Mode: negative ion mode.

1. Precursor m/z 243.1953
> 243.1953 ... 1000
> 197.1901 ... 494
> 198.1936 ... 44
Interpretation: Ion formula C14H27O3-; adduct and structure open. Likely class: Fatty Acyls. Estimated probability 1.00. Elutes at 5.0 min. Collision energy 30.

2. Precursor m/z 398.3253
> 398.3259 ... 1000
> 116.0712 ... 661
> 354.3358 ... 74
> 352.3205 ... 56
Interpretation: Assigned ions: 354.3358 C22H44NO2-, 116.0712 C5H10NO2-. Ion formula C23H44NO4-; adduct and structure open. Likely class: Carboxylic acids and derivatives. Estimated probability 1.00. Elutes at 5.0 min. Collision energy 30.

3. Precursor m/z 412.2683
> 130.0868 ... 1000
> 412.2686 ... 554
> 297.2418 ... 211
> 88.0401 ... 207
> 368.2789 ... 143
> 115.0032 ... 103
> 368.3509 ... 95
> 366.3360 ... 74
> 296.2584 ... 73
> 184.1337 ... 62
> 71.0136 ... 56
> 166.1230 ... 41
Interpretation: Fragments: 297.2418 C18H33O3-, 130.0868 C6H12NO2-. Likely formula C22H39NO6 ([M-H]-, ion C22H38NO6-). Likely class: Carboxylic acids and derivatives. Estimated probability 0.97. Elutes at 5.0 min. Collision energy 30.

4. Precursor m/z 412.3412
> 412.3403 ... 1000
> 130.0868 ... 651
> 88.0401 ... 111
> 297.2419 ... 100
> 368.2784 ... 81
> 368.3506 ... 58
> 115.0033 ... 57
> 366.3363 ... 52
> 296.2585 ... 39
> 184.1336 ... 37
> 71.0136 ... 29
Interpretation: Assigned ions: 368.2784 C21H38NO4-, 297.2419 C18H33O3-, 130.0868 C6H12NO2-, 88.0401 C3H6NO2-. Ion formula C24H46NO4-; adduct and structure open. Likely class: Carboxylic acids and derivatives. Estimated probability 1.00. Elutes at 5.0 min. Collision energy 30.

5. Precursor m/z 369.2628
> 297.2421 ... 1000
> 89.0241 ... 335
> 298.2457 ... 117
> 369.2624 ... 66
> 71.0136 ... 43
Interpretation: Main product ions: 297.2421 C18H33O3-, 89.0241 C3H5O3-, 71.0136 C3H3O2-. Ion formula C21H37O5-; adduct and structure open. Likely class: Fatty Acyls. Estimated probability 1.00. Elutes at 5.1 min. Collision energy 30.

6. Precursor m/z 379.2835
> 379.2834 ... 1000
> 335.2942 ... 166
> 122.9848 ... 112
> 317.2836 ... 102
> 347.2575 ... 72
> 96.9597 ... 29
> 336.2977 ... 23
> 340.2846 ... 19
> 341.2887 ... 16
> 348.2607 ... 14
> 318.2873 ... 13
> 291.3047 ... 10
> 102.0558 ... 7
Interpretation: Fragments: 347.2575 C22H35O3-, 335.2942 C22H39O2-, 317.2836 C22H37O-, 291.3047 C21H39-. Likely formula C23H40O4 ([M-H]-, ion C23H39O4-). Estimated probability 0.91. Elutes at 5.1 min. Collision energy 30.

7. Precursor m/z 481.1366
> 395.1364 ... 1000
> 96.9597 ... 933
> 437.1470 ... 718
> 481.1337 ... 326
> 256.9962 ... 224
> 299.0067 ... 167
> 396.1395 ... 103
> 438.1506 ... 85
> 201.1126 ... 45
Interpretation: Assigned ions: 437.1470 C18H29O10S-, 395.1364 C16H27O9S-, 96.9597 HO4S-. Likely formula C19H30O12S ([M-H]-, ion C19H29O12S-). Estimated probability 0.95. Elutes at 5.1 min. Collision energy 30.

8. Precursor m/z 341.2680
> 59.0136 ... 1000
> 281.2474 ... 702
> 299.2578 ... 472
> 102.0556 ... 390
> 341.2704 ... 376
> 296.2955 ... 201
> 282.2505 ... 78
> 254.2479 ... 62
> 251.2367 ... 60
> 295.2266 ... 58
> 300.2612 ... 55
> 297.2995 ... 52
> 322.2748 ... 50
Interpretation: Fragments: 281.2474 C18H33O2-, 59.0136 C2H3O2-. Ion formula C20H37O4-; adduct and structure open. Estimated probability 1.00. Elutes at 5.1 min. Collision energy 30.

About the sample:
Species: Medicago sativa (alfalfa silage)
Instrument: Thermo Orbitrap Exploris 120
Method: negative mode
Material: alfalfa silage
Treatment: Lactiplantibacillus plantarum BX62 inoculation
This injection: factor: BX62 inoculation; sample source: BX62 Silage
Dataset: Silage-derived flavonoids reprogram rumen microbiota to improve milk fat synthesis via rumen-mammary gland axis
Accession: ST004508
